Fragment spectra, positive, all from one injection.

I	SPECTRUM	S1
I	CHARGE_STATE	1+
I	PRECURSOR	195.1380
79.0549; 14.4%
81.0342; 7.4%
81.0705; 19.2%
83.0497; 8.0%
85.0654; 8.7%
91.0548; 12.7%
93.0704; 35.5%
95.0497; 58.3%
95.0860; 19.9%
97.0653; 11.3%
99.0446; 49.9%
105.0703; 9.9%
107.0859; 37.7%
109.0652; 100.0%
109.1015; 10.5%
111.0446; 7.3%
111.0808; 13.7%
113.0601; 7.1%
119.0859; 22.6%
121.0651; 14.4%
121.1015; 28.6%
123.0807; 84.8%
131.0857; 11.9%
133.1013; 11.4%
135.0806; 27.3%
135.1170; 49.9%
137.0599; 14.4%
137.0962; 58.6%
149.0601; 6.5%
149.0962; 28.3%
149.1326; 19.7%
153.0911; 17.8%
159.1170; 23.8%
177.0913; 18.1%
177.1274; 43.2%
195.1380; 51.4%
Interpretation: Fragments: 135.1170 C10H15+, 109.0652 C7H9O+, 95.0497 C6H7O+. Composition C12H19O2+; not identified further. May be an in-source fragment. Estimated probability 1.00. RT 7.0 min.

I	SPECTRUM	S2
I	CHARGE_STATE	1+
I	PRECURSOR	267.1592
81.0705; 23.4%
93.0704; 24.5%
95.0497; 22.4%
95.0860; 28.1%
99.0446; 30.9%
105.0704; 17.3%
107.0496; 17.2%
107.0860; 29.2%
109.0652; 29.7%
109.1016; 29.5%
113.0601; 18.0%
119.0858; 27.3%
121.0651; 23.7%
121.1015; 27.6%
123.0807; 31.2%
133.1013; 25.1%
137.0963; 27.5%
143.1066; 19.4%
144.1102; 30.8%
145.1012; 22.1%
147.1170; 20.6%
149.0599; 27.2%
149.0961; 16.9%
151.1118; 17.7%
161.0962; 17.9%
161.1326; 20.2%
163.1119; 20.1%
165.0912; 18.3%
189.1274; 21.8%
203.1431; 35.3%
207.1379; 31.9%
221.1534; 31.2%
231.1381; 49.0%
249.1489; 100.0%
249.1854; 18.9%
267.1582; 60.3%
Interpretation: Assigned ions: 249.1489 C15H21O3+, 231.1381 C15H19O2+. Composition C15H23O4+; not identified further. Class: Prenol lipids. Estimated probability 1.00. RT 6.9 min.

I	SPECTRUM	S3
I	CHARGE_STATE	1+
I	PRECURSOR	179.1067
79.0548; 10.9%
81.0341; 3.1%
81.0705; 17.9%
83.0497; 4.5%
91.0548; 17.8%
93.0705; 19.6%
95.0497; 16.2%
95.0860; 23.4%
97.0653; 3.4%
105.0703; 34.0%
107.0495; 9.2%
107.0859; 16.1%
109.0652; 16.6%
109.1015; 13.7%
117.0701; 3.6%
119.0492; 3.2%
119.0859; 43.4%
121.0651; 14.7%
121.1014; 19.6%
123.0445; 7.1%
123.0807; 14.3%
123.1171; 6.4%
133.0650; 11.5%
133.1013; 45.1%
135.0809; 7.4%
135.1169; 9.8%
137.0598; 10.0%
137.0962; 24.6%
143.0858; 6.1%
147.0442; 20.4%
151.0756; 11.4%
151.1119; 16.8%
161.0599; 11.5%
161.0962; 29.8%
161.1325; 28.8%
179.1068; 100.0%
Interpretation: Assigned ions: 161.0962 C11H13O+, 119.0859 C9H11+, 105.0703 C8H9+, 95.0860 C7H11+, 93.0705 C7H9+, 81.0705 C6H9+. Composition C11H15O2+; not identified further. Estimated probability 1.00. RT 6.9 min.

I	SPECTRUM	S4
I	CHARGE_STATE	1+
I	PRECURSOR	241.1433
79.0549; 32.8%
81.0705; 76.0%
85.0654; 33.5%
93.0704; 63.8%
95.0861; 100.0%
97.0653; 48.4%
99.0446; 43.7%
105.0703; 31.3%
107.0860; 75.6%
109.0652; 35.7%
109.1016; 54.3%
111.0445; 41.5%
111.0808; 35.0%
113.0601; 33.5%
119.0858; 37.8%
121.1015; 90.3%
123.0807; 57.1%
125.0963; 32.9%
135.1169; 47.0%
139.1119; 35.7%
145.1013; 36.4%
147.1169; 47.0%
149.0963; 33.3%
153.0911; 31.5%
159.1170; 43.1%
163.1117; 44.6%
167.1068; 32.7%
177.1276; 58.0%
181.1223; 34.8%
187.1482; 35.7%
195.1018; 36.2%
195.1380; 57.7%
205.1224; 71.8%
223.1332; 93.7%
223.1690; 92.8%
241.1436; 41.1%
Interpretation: Assigned ions: 223.1332 C13H19O3+, 95.0861 C7H11+. Composition C13H21O4+; not identified further. Estimated probability 0.99. RT 6.9 min.

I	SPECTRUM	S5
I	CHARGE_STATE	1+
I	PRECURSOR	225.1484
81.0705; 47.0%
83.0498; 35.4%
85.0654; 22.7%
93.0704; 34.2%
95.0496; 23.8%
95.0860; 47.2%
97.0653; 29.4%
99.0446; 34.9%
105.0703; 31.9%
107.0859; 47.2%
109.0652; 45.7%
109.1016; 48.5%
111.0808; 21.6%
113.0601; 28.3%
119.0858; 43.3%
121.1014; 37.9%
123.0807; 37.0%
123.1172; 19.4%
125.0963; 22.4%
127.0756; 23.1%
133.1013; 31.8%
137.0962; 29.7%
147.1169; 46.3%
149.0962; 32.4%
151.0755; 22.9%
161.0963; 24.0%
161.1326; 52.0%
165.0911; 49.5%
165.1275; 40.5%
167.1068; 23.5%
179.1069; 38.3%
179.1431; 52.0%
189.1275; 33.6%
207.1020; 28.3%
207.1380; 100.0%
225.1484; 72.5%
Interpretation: C13H21O3+; most likely C13H20O3 as [M+H]+. No structure assigned. Estimated probability 0.71. RT 6.9 min.

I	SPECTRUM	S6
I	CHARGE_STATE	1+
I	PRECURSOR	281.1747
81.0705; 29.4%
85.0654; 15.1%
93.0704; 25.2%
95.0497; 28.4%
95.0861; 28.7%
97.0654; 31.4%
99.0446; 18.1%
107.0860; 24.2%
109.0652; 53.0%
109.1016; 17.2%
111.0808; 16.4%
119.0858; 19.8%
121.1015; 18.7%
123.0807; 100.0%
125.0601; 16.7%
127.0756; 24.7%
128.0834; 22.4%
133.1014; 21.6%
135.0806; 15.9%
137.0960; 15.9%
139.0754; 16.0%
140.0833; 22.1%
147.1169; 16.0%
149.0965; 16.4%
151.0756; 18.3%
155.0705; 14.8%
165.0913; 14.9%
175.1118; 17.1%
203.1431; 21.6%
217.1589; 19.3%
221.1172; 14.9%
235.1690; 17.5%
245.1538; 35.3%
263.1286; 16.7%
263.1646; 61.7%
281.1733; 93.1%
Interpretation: No annotation. RT 7.0 min.

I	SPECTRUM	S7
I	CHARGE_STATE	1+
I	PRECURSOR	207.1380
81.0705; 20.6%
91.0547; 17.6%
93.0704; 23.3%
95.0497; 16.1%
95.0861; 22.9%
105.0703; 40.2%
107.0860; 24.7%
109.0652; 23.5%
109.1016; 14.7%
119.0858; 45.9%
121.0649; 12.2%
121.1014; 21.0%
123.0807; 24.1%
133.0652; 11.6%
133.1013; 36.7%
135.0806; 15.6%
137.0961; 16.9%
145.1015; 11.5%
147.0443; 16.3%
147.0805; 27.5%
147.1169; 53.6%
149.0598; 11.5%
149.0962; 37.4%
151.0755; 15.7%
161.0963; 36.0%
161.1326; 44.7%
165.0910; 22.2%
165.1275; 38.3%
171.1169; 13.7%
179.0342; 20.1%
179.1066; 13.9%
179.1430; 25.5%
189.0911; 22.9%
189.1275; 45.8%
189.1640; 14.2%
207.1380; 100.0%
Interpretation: Fragment formulas: 147.1169 C11H15+, 119.0858 C9H11+. Composition C13H19O2+; not identified further. Estimated probability 1.00. RT 6.9 min.

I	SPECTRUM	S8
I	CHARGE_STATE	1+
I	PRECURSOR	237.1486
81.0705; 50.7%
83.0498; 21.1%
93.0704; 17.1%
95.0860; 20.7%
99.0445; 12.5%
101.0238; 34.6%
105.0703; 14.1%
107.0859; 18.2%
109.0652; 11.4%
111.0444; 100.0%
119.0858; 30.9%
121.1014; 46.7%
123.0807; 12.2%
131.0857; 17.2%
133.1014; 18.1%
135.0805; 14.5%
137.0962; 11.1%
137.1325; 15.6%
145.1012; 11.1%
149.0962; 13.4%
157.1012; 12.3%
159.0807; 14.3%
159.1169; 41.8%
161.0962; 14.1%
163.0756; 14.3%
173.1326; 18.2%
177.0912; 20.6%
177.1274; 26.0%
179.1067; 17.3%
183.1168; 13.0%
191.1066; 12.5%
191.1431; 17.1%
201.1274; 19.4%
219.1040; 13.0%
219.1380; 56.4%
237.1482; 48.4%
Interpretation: Fragment formulas: 219.1380 C14H19O2+, 111.0444 C6H7O2+. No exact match. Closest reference: 7-methylidene-10-oxo-4-propan-2-ylundec-5-enoic acid, C=C(C=CC(CCC(=O)O)C(C)C)CCC(C)=O ([M+H]+ 253.1798), shifted by -16.0313 (-CH4). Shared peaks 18, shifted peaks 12. That gives C14H20O3 ([M+H]+). The formula is firmer than the structure. RT 6.9 min.

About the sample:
Species named by the depositors: Lingulodinium
Acquired on: Q Exactive
Preparation in this study: PPL solid-phase extraction of seawater DOM and sea spray aerosol samples; untargeted LC-MS/MS on a Q Exactive in positive mode.
Study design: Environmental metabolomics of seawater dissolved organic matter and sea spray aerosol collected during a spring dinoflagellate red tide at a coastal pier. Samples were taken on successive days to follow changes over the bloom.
Setting: coastal pier, red tide bloom
Material: sea spray aerosol (PPL extracted)
Method: positive mode
Dataset: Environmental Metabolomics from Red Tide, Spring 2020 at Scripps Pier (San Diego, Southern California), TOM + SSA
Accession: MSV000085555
